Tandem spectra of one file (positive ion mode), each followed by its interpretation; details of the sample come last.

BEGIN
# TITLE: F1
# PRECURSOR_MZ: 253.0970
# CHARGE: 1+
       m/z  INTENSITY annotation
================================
   152.062          6
   165.071          7 C13H9+ loss of C2H4N2O2
   167.072         24
   180.081        100 C13H10N+ loss of C2H3NO2
   182.097         23 C13H12N+ loss of C2HNO2
   195.069          3
   208.075         22 C14H10NO+ loss of CH3NO
   209.084          8
   210.091         81 C14H12NO+ loss of HNCO
   253.098         28 C15H13N2O2+ (precursor)
END
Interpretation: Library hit: Carbamazepine-10,11-epoxide; C15H12N2O2; [M+H]+; NC(=O)N1c2ccccc2C2OC2c2ccccc21. The spectrum does not separate it from 3-Hydroxycarbamazepine (NC(=O)N1c2ccccc2C=Cc2ccc(O)cc21). Retention time: 7.5 min.

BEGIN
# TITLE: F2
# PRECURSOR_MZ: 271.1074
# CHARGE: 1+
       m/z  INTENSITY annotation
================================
    96.044          9
   140.016         26
   166.032          6
   167.074         14 C12H9N+•
   180.081        100 C13H10N+ loss of C2H5NO3
   182.027          9
   182.097         17 C13H12N+ loss of C2H3NO3
   208.074          6
   210.091         33 C14H12NO+ loss of CH3NO2
   254.082         22 C15H12NO3+ loss of NH3
END
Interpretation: C15H14N2O3, [M+H]+: 10,11-Dihydro-10,11-dihydroxycarbamazepine or an isomer (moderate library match). NC(=O)N1c2ccccc2C(O)C(O)c2ccccc21. Retention time: 7.7 min.

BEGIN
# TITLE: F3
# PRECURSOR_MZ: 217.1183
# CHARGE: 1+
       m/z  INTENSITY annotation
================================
    70.065        100   C4H8N+
    84.044          5
    84.081         11  C5H10N+
   112.076         68 C6H10NO+
   115.087          6 C5H11N2O+
   157.098          9 C7H13N2O2+ loss of C2H4O2
   175.107         12 C7H15N2O3+ loss of C2H2O
   199.107          5 C9H15N2O3+ loss of H2O
END
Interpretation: [M+H]+ of 2,5-Bis(acetylamino)pentanoic acid (C9H16N2O4); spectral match. CC(=O)NCCCC(NC(C)=O)C(=O)O. Retention time: 7.9 min.

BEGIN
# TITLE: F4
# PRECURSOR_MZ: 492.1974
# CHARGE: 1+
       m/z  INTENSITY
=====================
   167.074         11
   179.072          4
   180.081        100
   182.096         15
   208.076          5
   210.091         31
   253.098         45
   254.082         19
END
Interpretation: Not annotated. Retention time: 8.0 min.

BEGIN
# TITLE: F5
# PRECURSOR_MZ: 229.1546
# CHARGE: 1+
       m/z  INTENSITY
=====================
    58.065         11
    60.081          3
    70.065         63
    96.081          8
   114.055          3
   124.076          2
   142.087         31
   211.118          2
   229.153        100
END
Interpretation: No annotation. Retention time: 8.1 min.

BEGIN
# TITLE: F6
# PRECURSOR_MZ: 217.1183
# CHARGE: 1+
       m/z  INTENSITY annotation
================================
    70.065        100   C4H8N+
    84.081          8  C5H10N+
   112.076         66 C6H10NO+
   115.087          6 C5H11N2O+
   157.098          9 C7H13N2O2+ loss of C2H4O2
   175.107         12 C7H15N2O3+ loss of C2H2O
   199.107          4
END
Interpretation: C9H16N2O4, seen as [M+H]+. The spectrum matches 2,5-Bis(acetylamino)pentanoic acid, CC(=O)NCCCC(NC(C)=O)C(=O)O (MSI level 2). Retention time: 8.2 min.

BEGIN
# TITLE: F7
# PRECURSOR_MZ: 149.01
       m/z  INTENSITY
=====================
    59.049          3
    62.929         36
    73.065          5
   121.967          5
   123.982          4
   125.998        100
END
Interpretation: Unknown. Retention time: 9.4 min.

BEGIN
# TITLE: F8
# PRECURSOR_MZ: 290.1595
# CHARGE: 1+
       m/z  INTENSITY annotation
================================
    55.054          6    C4H7+
    59.049          7   C3H7O+
    60.081         10  C3H10N+
    85.029        100  C4H5O2+
    99.016          5
   101.060          7  C5H9O2+
   129.054         13  C6H9O3+
   213.078          7
   231.087         24 C10H15O6+ loss of C3H9N
   290.160         85 C13H24NO6+ (precursor)
END
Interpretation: Lipid CAR 6:1;O2 (C13H23NO6, [M+H]+), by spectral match. Retention time: 9.9 min.

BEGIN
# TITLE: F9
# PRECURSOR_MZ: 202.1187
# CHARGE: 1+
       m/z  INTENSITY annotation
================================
    70.065         80   C4H8N+
    71.049         26
    71.061         97  C3H7N2+
    88.075         12
   114.055          3 C5H8NO2+ loss of C3H8N2O
   158.128         12 C7H16N3O+ loss of CO2
   202.118        100 C8H16N3O3+ (precursor)
END
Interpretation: [M+H]+ of 2-Oxo-5-(3,3-dimethylguanidine-1-yl)pentanoic acid (C8H15N3O3); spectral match. CN(C)C(=N)NCCCC(=O)C(=O)O. Retention time: 9.9 min.

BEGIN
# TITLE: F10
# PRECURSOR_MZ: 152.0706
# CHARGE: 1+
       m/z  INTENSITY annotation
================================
    65.039         19 C5H5+ loss of C3H5NO2
    92.050          8 C6H6N+ loss of C2H4O2
   110.060        100 C6H8NO+ loss of C2H2O
   111.044         16 C6H7O2+ loss of C2H3N
   152.071         60 C8H10NO2+ (precursor)
END
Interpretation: Neutral formula C8H9NO2 ([M+H]+); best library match Acetaminophen, SMILES CC(=O)Nc1ccc(O)cc1. Alternative with the same formula: 2-Acetamidophenol (CC(=O)Nc1ccccc1O). Retention time: 10.1 min.

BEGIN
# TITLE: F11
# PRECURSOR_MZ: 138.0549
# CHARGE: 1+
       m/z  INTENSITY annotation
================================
    53.039          1 C4H5+ loss of C3H3NO2
    65.039          3 C5H5+ loss of C2H3NO2
    67.054          2 C5H7+ loss of C2HNO2
    79.042          1
    92.050          5 C6H6N+ loss of CH2O2
    93.057          3  C6H7N+•
    94.065         22 C6H8N+ loss of CO2
    96.044          6 C5H6NO+ loss of C2H2O
   110.060         18 C6H8NO+ loss of CO
   138.055        100 C7H8NO2+ (precursor)
END
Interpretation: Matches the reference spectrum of Trigonelline. Formula C7H7NO2, ion [M+H]+, structure C[n+]1cccc(C(=O)[O-])c1. Retention time: 10.2 min.

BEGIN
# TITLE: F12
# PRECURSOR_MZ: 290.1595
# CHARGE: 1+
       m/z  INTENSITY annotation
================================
    55.055         17    C4H7+
    83.049         17   C5H7O+
    85.029        100  C4H5O2+
   101.060          6  C5H9O2+
   111.044         20  C6H7O2+
   129.054         18  C6H9O3+
   147.065         15
   213.075         21 C10H13O5+ loss of C3H11NO
   231.087         14 C10H15O6+ loss of C3H9N
   290.160         78 C13H24NO6+ (precursor)
END
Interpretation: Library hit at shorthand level: CAR 6:1;O2 | C13H23NO6 | [M+H]+. The places of the oxygens and of any double bond are not determined. Retention time: 10.4 min.

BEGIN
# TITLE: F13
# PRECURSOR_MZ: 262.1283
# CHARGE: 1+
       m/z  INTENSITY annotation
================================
    57.034          5   C3H5O+
    60.081         14  C3H10N+
    73.028          6  C3H5O2+
    84.080          7
    85.029        100  C4H5O2+
   103.039          5  C4H7O3+
   144.101          5 C7H14NO2+
   203.056          7 C8H11O6+ loss of C3H9N
   262.128         65 C11H20NO6+ (precursor)
END
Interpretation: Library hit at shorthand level: CAR 4:1;O2 | C11H19NO6 | [M+H]+. The places of the oxygens and of any double bond are not determined. Retention time: 10.6 min.

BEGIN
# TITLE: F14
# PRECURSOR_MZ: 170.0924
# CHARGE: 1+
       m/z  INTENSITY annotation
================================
    68.050         14   C4H6N+
    81.045         13 C4H5N2+ (*c1cn(C)cn1)
    83.060         26 C4H7N2+ (*c1cn(C)cn1)
    95.060         50 C5H7N2+ (*Cc1cn(C)cn1)
    96.068        100
    97.076         23 C5H9N2+ (*Cc1cn(C)cn1)
   109.076         55 C6H9N2+ loss of CH3NO2
   124.087         83 C6H10N3+ loss of CH2O2
   126.102         19 C6H12N3+ loss of CO2
   170.093         97 C7H12N3O2+ (precursor)
END
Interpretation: [M+H]+ of 1-Methyl-L-histidine (C7H11N3O2); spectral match. Cn1cnc(CC(N)C(=O)O)c1 Regioisomers cannot be ruled out by MS2. Retention time: 11.0 min.

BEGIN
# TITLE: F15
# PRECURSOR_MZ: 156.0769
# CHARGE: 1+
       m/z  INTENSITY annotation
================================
    56.050          8   C3H6N+
    81.045          4 C4H5N2+ (*Cc1cnc[nH]1)
    82.053          9
    83.060         27 C4H7N2+ (*Cc1cnc[nH]1)
    93.045         17 C5H5N2+ loss of CH5NO2
    95.060          8 C5H7N2+ loss of CH3NO2
   110.072        100 C5H8N3+ histidine immonium
   113.107         10
   156.077         16 C6H10N3O2+ (precursor)
END
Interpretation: Putatively histidine (C6H9N3O2, [M+H]+): c1(CC(N)C(=O)O)cnc[nH]1. Retention time: 12.5 min.

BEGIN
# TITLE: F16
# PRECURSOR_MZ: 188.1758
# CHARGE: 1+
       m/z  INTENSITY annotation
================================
    64.927         26
    72.081        100  C4H10N+
    84.081          7  C5H10N+
   100.075         69 C5H10NO+ loss of C4H12N2
   114.091          7 C6H12NO+ loss of C3H10N2
   117.103         16 C5H13N2O+ loss of C4H9N
   123.965         26
   146.980          8
   171.149         34 C9H19N2O+ loss of NH3
   188.176         67 C9H22N3O+ (precursor)
END
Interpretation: Level 3: C9H21N3O | [M+H]+ | N1-Acetylspermidine or isomer | CC(=O)NCCCNCCCCN. Retention time: 12.6 min.

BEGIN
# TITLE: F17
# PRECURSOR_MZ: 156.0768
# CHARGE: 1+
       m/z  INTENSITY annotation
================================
    56.050          7   C3H6N+
    81.045          4 C4H5N2+ (*Cc1cnc[nH]1)
    82.053         13
    83.061         26 C4H7N2+ (*Cc1cnc[nH]1)
    93.044         18 C5H5N2+ loss of CH5NO2
    95.060          8 C5H7N2+ loss of CH3NO2
   110.072        100 C5H8N3+ histidine immonium
   113.107          7
   156.077         15 C6H10N3O2+ (precursor)
END
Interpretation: C6H9N3O2, seen as [M+H]+. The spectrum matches histidine, NC(Cc1cnc[nH]1)C(=O)O (MSI level 2). Regioisomers cannot be ruled out by MS2. Retention time: 12.7 min.

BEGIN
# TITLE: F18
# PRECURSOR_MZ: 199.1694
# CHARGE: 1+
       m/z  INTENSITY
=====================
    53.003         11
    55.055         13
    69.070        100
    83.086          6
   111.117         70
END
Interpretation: No confident match or formula. Retention time: 15.6 min.

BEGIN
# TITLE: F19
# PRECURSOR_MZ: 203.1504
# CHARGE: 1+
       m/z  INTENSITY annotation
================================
    70.065        100   C4H8N+
    71.061         41  C3H7N2+
    84.081          6
    88.087          7 C3H10N3+
   112.113          9
   116.071         27 C5H10NO2+ loss of C3H9N3
   133.098         12 C5H13N2O2+ loss of C3H6N2
   162.900          6
   172.107         10 C7H14N3O2+ loss of CH5N
   203.152         61 C8H19N4O2+ (precursor)
END
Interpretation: Level 2: Symmetric dimethylarginine | C8H18N4O2 | [M+H]+ | CN=C(NC)NCCCC(N)C(=O)O Alternative with the same formula: N,N-dimethylarginine (CN(C)C(=N)NCCCC(N)C(=O)O). Retention time: 15.8 min.

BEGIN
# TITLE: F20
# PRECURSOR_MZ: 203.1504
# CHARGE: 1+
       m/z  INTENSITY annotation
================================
    70.065        100   C4H8N+
    71.061         38  C3H7N2+
    72.081          4  C4H10N+
    88.087         15 C3H10N3+
   115.087          5 C5H11N2O+ loss of C3H8N2O
   116.071         22 C5H10NO2+ (*CCCC(N)C(=O)O)
   133.097          8 C5H13N2O2+ (*NCCCC(N)C(=O)O)
   158.128         11 C7H16N3O+ loss of CH3NO
   172.107         13 C7H14N3O2+ loss of CH5N
   203.149         67 C8H19N4O2+ (precursor)
END
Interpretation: [M+H]+, C8H18N4O2, C(=NC)(NC)NCCCC(N)C(=O)O, Symmetric dimethylarginine [level 2] Regioisomers cannot be ruled out by MS2. Retention time: 16.1 min.

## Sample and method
Species: Homo sapiens
MS platform: Q Exactive
Material: urine
Method: pHILIC, Q Exactive, positive mode MS/MS
Clinical group: resistant hypertension patients
Smoking: ExSmoker
Extract: chloroform/methanol/water (1:3:1)
Project: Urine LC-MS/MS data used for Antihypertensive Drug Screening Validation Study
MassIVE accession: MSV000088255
